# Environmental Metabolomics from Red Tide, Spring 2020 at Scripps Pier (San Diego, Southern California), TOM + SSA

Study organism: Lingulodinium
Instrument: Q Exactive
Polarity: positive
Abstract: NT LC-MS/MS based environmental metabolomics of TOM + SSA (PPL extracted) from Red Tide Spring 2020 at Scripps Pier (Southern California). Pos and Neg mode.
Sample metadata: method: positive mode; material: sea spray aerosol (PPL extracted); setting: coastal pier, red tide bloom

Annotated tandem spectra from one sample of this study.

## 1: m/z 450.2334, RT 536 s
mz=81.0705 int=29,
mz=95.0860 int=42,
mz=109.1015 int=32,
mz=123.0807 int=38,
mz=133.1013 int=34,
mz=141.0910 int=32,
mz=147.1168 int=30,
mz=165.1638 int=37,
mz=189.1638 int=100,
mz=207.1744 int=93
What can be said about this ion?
Tentative composition C20H36NO10+.
Fragment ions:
- 207.1744 C14H23O+
- 189.1638 C14H21+
- 165.1638 C12H21+
- 141.0910 C8H13O2+
- 109.1015 C8H13+
- 95.0860 C7H11+
- 81.0705 C6H9+

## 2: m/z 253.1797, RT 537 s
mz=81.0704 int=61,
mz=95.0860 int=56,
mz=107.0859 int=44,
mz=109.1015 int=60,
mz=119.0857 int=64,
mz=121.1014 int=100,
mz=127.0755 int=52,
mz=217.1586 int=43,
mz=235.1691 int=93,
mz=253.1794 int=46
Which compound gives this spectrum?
Ion formula C15H25O3+; adduct and structure open.
Fragment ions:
- 253.1794 C15H25O3+ (precursor)
- 235.1691 C15H23O2+ loss of H2O
- 217.1586 C15H21O+ loss of 2 H2O
- 127.0755 C7H11O2+
- 119.0857 C9H11+
- 109.1015 C8H13+
- 107.0859 C8H11+
- 95.0860 C7H11+
- 81.0704 C6H9+

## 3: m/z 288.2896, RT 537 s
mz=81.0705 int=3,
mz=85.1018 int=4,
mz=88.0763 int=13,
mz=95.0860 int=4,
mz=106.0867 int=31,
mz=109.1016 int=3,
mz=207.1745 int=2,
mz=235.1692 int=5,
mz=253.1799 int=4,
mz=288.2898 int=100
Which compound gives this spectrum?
Ion formula C17H38NO2+; adduct and structure open.
Fragment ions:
- 288.2898 C17H38NO2+ (precursor)
- 109.1016 C8H13+
- 95.0860 C7H11+
- 85.1018 C6H13+
- 81.0705 C6H9+

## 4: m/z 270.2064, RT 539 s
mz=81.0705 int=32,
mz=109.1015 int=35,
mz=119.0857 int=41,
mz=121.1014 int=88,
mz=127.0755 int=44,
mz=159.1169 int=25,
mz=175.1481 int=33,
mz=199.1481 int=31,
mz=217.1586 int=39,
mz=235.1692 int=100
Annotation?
Likely formula C15H24O3 ([M+NH4]+, ion C15H28NO3+).
Fragment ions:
- 235.1692 C15H23O2+ loss of H2O + NH3
- 217.1586 C15H21O+ loss of 2 H2O + NH3
- 199.1481 C15H19+ loss of H9NO3
- 175.1481 C13H19+ loss of C2H9NO3
- 159.1169 C12H15+
- 127.0755 C7H11O2+
- 119.0857 C9H11+
- 109.1015 C8H13+
- 81.0705 C6H9+

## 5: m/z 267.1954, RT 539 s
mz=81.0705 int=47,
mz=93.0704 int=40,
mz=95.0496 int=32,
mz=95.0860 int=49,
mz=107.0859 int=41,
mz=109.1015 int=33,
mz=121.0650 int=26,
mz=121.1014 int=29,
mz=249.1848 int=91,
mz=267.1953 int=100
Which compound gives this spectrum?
Ion formula C16H27O3+; adduct and structure open.
Fragment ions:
- 267.1953 C16H27O3+ (precursor)
- 249.1848 C16H25O2+ loss of H2O
- 121.0650 C8H9O+
- 109.1015 C8H13+
- 107.0859 C8H11+
- 95.0860 C7H11+
- 95.0496 C6H7O+
- 93.0704 C7H9+
- 81.0705 C6H9+

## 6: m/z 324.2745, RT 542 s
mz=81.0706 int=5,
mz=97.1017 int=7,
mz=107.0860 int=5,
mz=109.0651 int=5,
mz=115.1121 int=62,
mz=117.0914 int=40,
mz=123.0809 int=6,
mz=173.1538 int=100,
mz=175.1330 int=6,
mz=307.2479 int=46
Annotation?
Likely formula C16H34O5 ([M+NH4]+, ion C16H38NO5+). Class: Organooxygen compounds.
Fragment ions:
- 307.2479 C16H35O5+ loss of NH3
- 175.1330 C9H19O3+
- 173.1538 C10H21O2+
- 117.0914 C6H13O2+
- 115.1121 C7H15O+
- 109.0651 C7H9O+
- 107.0860 C8H11+
- 97.1017 C7H13+
- 81.0706 C6H9+
Candidates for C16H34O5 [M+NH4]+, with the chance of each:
- CCCCOCC(C)OCC(C)OCC(C)OCC(C)O 0.45
- 3-[3-[3-(3-butoxypropoxy)propoxy]propoxy]propan-1-ol, CCCCOCCCOCCCOCCCOCCCO 0.16
- 2-[2-[2-(2-butoxypropoxy)propoxy]propoxy]propan-1-ol, CCCCOC(C)COC(C)COC(C)COC(C)CO 0.04
- none of these 0.35

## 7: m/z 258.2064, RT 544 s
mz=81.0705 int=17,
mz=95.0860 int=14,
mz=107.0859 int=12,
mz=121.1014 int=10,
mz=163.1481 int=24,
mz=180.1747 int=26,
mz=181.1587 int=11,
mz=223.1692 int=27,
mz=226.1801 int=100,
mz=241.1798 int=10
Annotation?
Ion formula C14H28NO3+; adduct and structure open.
Fragment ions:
- 241.1798 C14H25O3+ loss of NH3
- 226.1801 C13H24NO2+ loss of CH4O
- 223.1692 C14H23O2+ loss of H2O + NH3
- 181.1587 C12H21O+ loss of C2H7NO2
- 180.1747 C12H22N+ loss of C2H6O3
- 163.1481 C12H19+ loss of C2H9NO3
- 107.0859 C8H11+
- 95.0860 C7H11+
- 81.0705 C6H9+

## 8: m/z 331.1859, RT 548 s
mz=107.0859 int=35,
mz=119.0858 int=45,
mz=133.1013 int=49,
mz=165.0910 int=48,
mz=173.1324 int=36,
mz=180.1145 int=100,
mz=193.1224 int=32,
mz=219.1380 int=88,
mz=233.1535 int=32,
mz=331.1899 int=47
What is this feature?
Tentative composition C15H27N2O6+. Another ion of the same compound would help confirm this.
Fragment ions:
- 331.1899 C15H27N2O6+ (precursor)
- 219.1380 C14H19O2+
- 193.1224 C12H17O2+
- 180.1145 C11H16O2+•
- 173.1324 C13H17+
- 165.0910 C10H13O2+
- 119.0858 C9H11+
- 107.0859 C8H11+

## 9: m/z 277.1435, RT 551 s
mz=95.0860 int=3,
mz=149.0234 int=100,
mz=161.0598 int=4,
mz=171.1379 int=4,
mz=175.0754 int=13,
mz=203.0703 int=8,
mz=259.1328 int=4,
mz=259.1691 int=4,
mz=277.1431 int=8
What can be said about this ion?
Ion formula C16H21O4+; adduct and structure open.
Fragment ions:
- 277.1431 C16H21O4+ (precursor)
- 203.0703 C12H11O3+ loss of C4H10O
- 175.0754 C11H11O2+
- 149.0234 C8H5O3+

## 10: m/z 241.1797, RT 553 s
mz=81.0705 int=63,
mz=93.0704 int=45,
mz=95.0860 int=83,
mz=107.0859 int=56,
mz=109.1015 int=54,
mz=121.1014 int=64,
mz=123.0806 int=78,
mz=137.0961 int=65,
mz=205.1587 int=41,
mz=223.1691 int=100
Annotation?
Ion formula C14H25O3+; adduct and structure open.
Fragment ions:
- 223.1691 C14H23O2+ loss of H2O
- 205.1587 C14H21O+ loss of 2 H2O
- 109.1015 C8H13+
- 107.0859 C8H11+
- 95.0860 C7H11+
- 93.0704 C7H9+
- 81.0705 C6H9+

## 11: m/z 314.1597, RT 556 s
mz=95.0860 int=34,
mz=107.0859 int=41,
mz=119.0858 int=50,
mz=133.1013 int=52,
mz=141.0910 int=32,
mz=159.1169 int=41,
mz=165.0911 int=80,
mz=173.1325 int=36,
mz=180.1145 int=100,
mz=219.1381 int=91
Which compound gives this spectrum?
Tentative composition C15H24NO6+.
Fragment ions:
- 219.1381 C14H19O2+ loss of CH5NO4
- 180.1145 C11H16O2+•
- 173.1325 C13H17+
- 165.0911 C10H13O2+
- 159.1169 C12H15+
- 141.0910 C8H13O2+
- 119.0858 C9H11+
- 107.0859 C8H11+
- 95.0860 C7H11+

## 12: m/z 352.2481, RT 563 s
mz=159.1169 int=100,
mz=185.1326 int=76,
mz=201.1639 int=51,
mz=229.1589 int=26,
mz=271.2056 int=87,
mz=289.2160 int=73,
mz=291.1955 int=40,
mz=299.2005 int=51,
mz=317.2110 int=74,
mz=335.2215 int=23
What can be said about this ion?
Likely formula C20H30O4 ([M+NH4]+, ion C20H34NO4+).
Fragment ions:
- 335.2215 C20H31O4+ loss of NH3
- 317.2110 C20H29O3+ loss of H2O + NH3
- 299.2005 C20H27O2+ loss of 2 H2O + NH3
- 291.1955 C18H27O3+ loss of C2H7NO
- 289.2160 C19H29O2+ loss of CH5NO2
- 271.2056 C19H27O+ loss of CH7NO3
- 201.1639 C15H21+
- 185.1326 C14H17+
- 159.1169 C12H15+

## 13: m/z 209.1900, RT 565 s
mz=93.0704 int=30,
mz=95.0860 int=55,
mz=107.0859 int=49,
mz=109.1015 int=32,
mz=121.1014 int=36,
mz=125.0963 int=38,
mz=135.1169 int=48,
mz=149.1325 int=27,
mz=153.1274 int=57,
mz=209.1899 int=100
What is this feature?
Ion formula C14H25O+; adduct and structure open.
Fragment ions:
- 209.1899 C14H25O+ (precursor)
- 153.1274 C10H17O+ loss of C4H8
- 149.1325 C11H17+ loss of C3H8O
- 125.0963 C8H13O+ loss of C6H12
- 109.1015 C8H13+
- 107.0859 C8H11+
- 95.0860 C7H11+
- 93.0704 C7H9+
Candidates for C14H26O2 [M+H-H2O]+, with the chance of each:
- 2,4,7,9-Tetramethyl-5-decyne-4,7-diol, CC(C)CC(C)(O)C#CC(C)(O)CC(C)C 0.30
- none of these 0.70

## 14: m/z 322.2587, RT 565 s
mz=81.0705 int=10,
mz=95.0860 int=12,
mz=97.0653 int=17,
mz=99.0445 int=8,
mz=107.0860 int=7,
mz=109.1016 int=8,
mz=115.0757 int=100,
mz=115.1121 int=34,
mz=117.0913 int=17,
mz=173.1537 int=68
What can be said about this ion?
Likely formula C16H32O5 ([M+NH4]+, ion C16H36NO5+).
Fragment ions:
- 173.1537 C10H21O2+
- 117.0913 C6H13O2+
- 115.1121 C7H15O+
- 115.0757 C6H11O2+
- 109.1016 C8H13+
- 107.0860 C8H11+
- 99.0445 C5H7O2+
- 97.0653 C6H9O+
- 95.0860 C7H11+
- 81.0705 C6H9+

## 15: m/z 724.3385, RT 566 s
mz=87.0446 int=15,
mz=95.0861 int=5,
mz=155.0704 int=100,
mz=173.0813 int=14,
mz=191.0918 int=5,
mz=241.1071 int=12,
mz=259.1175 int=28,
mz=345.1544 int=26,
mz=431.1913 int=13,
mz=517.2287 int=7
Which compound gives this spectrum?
Likely formula C32H50O17 ([M+NH4]+, ion C32H54NO17+). Class: Carboxylic acids and derivatives.
Fragment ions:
- 517.2287 C24H37O12+
- 431.1913 C20H31O10+
- 345.1544 C16H25O8+
- 259.1175 C12H19O6+
- 241.1071 C12H17O5+
- 191.0918 C8H15O5+
- 173.0813 C8H13O4+
- 155.0704 C8H11O3+
- 95.0861 C7H11+
- 87.0446 C4H7O2+
Candidates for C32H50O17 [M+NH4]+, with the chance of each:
- CC(O)CC(=O)OC(C)CC(=O)OC(C)CC(=O)OC(C)CC(=O)OC(C)CC(=O)OC(C)CC(=O)OC(C)CC(=O)OC(C)CC(=O)O (in silico) 0.24
- none of these 0.76

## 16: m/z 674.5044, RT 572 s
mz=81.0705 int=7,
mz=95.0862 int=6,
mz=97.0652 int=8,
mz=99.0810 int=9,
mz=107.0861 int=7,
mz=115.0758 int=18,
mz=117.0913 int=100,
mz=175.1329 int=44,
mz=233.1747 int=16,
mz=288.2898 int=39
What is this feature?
Ion formula C33H72NO12+; adduct and structure open. Class: Organooxygen compounds.
Fragment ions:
- 288.2898 C17H38NO2+
- 233.1747 C12H25O4+
- 175.1329 C9H19O3+
- 117.0913 C6H13O2+
- 115.0758 C6H11O2+
- 107.0861 C8H11+
- 99.0810 C6H11O+
- 97.0652 C6H9O+
- 95.0862 C7H11+
- 81.0705 C6H9+

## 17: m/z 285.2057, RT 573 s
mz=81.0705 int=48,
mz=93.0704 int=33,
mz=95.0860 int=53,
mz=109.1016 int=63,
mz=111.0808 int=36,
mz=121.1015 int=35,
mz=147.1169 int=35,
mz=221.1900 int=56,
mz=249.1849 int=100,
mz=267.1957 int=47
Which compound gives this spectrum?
Ion formula C16H29O4+; adduct and structure open.
Fragment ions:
- 267.1957 C16H27O3+ loss of H2O
- 249.1849 C16H25O2+ loss of 2 H2O
- 221.1900 C15H25O+ loss of CH2O2 + H2O
- 111.0808 C7H11O+
- 109.1016 C8H13+
- 95.0860 C7H11+
- 93.0704 C7H9+
- 81.0705 C6H9+

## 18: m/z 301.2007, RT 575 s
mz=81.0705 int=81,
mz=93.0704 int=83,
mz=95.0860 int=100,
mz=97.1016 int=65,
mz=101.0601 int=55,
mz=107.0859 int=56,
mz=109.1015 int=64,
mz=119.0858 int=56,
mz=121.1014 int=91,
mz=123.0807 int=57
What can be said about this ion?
Likely formula C16H28O5 ([M+H]+, ion C16H29O5+).
Fragment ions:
- 119.0858 C9H11+
- 109.1015 C8H13+
- 107.0859 C8H11+
- 101.0601 C5H9O2+
- 97.1016 C7H13+
- 95.0860 C7H11+
- 93.0704 C7H9+
- 81.0705 C6H9+

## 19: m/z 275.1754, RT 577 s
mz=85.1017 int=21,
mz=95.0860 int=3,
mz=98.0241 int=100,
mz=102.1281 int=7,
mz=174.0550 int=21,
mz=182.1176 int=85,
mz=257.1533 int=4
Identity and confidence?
Likely formula C16H22N2O2 ([M+H]+, ion C16H23N2O2+). Class: Benzene and substituted derivatives.
Fragment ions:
- 182.1176 C10H16NO2+ loss of C6H7N
- 174.0550 C10H8NO2+
- 102.1281 C6H16N+
- 98.0241 C4H4NO2+
- 85.1017 C6H13+

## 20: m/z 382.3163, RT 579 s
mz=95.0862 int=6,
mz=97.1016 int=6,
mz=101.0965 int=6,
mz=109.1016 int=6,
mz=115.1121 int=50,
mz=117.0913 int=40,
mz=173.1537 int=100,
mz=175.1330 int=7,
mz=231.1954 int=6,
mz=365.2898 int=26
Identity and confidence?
Likely formula C19H40O6 ([M+NH4]+, ion C19H44NO6+). Class: Organooxygen compounds.
Fragment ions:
- 365.2898 C19H41O6+ loss of NH3
- 175.1330 C9H19O3+
- 173.1537 C10H21O2+
- 117.0913 C6H13O2+
- 115.1121 C7H15O+
- 109.1016 C8H13+
- 101.0965 C6H13O+
- 97.1016 C7H13+
- 95.0862 C7H11+
Candidates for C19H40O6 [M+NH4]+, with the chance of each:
- 5,8,11,14-tetramethyl-4,7,10,13,16-pentaoxaicosan-2-ol, CCCCOCC(C)OCC(C)OCC(C)OCC(C)OCC(C)O 0.47
- CCCCOC(C)COC(C)COC(C)COC(C)COC(C)CO 0.11
- CC(C)COC(C)COC(C)COC(C)COC(C)COC(C)CO 0.09
- none of these 0.33

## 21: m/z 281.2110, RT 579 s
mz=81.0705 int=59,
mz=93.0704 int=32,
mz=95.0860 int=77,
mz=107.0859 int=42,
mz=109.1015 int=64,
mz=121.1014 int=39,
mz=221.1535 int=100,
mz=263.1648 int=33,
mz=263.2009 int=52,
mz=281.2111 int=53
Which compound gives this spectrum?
Ion formula C17H29O3+; adduct and structure open.
Fragment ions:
- 281.2111 C17H29O3+ (precursor)
- 263.2009 C17H27O2+ loss of H2O
- 221.1535 C14H21O2+ loss of C3H8O
- 109.1015 C8H13+
- 107.0859 C8H11+
- 95.0860 C7H11+
- 93.0704 C7H9+
- 81.0705 C6H9+

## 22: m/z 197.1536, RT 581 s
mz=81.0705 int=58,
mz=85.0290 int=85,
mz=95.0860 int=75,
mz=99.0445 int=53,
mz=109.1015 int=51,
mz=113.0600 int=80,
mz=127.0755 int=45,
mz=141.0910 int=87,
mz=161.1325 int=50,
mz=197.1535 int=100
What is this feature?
Ion formula C12H21O2+; adduct and structure open.
Fragment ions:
- 197.1535 C12H21O2+ (precursor)
- 161.1325 C12H17+ loss of 2 H2O
- 141.0910 C8H13O2+ loss of C4H8
- 127.0755 C7H11O2+ loss of C5H10
- 113.0600 C6H9O2+ loss of C6H12
- 109.1015 C8H13+ loss of C4H8O2
- 99.0445 C5H7O2+ loss of C7H14
- 95.0860 C7H11+
- 85.0290 C4H5O2+
- 81.0705 C6H9+

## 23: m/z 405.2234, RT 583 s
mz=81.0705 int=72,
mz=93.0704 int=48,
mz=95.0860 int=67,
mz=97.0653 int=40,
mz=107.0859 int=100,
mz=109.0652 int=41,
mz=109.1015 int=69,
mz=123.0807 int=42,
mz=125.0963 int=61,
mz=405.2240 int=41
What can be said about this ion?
Tentative composition C21H34NaO6+. Another ion of the same compound would help confirm this.
Fragment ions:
- 405.2240 C21H34NaO6+ (precursor)
- 125.0963 C8H13O+
- 109.1015 C8H13+
- 109.0652 C7H9O+
- 107.0859 C8H11+
- 97.0653 C6H9O+
- 95.0860 C7H11+
- 93.0704 C7H9+
- 81.0705 C6H9+

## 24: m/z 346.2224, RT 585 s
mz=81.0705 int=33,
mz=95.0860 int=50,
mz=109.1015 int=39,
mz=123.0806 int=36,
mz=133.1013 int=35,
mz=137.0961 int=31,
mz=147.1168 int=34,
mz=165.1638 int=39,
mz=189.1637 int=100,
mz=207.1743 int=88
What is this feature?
Ion formula C17H32NO6+; adduct and structure open.
Fragment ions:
- 207.1743 C14H23O+
- 189.1637 C14H21+
- 165.1638 C12H21+
- 109.1015 C8H13+
- 95.0860 C7H11+
- 81.0705 C6H9+

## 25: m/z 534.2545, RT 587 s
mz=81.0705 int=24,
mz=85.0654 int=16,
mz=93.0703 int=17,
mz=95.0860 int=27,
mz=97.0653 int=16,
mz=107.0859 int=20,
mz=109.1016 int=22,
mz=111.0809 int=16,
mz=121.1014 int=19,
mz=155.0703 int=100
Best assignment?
Likely formula C24H36O12 ([M+NH4]+, ion C24H40NO12+).
Fragment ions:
- 155.0703 C8H11O3+
- 111.0809 C7H11O+
- 109.1016 C8H13+
- 107.0859 C8H11+
- 97.0653 C6H9O+
- 95.0860 C7H11+
- 93.0703 C7H9+
- 85.0654 C5H9O+
- 81.0705 C6H9+
Candidates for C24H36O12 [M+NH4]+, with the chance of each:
- CC1CC(=O)OC(C)CC(=O)OC(C)CC(=O)OC(C)CC(=O)OC(C)CC(=O)OC(C)CC(=O)O1 0.26
- none of these 0.74

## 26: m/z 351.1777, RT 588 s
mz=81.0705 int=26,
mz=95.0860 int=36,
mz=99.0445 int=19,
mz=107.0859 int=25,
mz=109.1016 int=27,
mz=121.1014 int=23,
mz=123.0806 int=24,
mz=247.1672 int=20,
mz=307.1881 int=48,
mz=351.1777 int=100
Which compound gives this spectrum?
Likely formula C17H28O6 ([M+Na]+, ion C17H28NaO6+).
Fragment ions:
- 351.1777 C17H28NaO6+ (precursor)
- 307.1881 C16H28NaO4+ loss of CO2
- 247.1672 C14H24NaO2+
- 109.1016 C8H13+
- 107.0859 C8H11+
- 99.0445 C5H7O2+
- 95.0860 C7H11+
- 81.0705 C6H9+

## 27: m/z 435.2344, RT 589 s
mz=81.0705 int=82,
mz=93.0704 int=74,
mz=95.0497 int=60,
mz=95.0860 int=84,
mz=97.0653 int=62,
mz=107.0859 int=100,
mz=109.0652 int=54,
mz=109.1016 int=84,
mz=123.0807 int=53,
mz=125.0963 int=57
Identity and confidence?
Tentative composition C22H36NaO7+. Another ion of the same compound would help confirm this.
Fragment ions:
- 125.0963 C8H13O+
- 109.1016 C8H13+
- 109.0652 C7H9O+
- 107.0859 C8H11+
- 97.0653 C6H9O+
- 95.0860 C7H11+
- 95.0497 C6H7O+
- 93.0704 C7H9+
- 81.0705 C6H9+

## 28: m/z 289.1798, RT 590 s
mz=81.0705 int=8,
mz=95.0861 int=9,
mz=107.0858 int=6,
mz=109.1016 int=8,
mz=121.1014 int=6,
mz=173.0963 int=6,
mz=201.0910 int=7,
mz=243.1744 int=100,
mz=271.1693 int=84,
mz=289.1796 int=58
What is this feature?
Likely formula C18H24O3 ([M+H]+, ion C18H25O3+).
Fragment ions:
- 289.1796 C18H25O3+ (precursor)
- 271.1693 C18H23O2+ loss of H2O
- 243.1744 C17H23O+ loss of CH2O2
- 201.0910 C13H13O2+ loss of C5H12O
- 173.0963 C12H13O+
- 109.1016 C8H13+
- 107.0858 C8H11+
- 95.0861 C7H11+
- 81.0705 C6H9+

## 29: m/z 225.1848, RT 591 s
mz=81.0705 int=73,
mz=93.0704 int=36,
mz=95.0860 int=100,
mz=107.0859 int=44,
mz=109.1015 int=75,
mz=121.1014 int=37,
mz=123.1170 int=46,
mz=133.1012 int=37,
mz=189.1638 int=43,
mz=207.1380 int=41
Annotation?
Ion formula C14H25O2+; adduct and structure open.
Fragment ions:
- 189.1638 C14H21+ loss of 2 H2O
- 123.1170 C9H15+
- 109.1015 C8H13+
- 107.0859 C8H11+
- 95.0860 C7H11+
- 93.0704 C7H9+
- 81.0705 C6H9+

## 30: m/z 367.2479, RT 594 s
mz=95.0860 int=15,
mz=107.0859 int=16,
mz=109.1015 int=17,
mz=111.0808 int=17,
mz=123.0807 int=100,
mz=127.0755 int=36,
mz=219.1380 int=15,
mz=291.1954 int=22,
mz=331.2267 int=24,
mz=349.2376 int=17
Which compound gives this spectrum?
Ion formula C21H35O5+; adduct and structure open.
Fragment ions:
- 349.2376 C21H33O4+ loss of H2O
- 331.2267 C21H31O3+ loss of 2 H2O
- 291.1954 C18H27O3+ loss of C3H8O2
- 219.1380 C14H19O2+
- 127.0755 C7H11O2+
- 111.0808 C7H11O+
- 109.1015 C8H13+
- 107.0859 C8H11+
- 95.0860 C7H11+
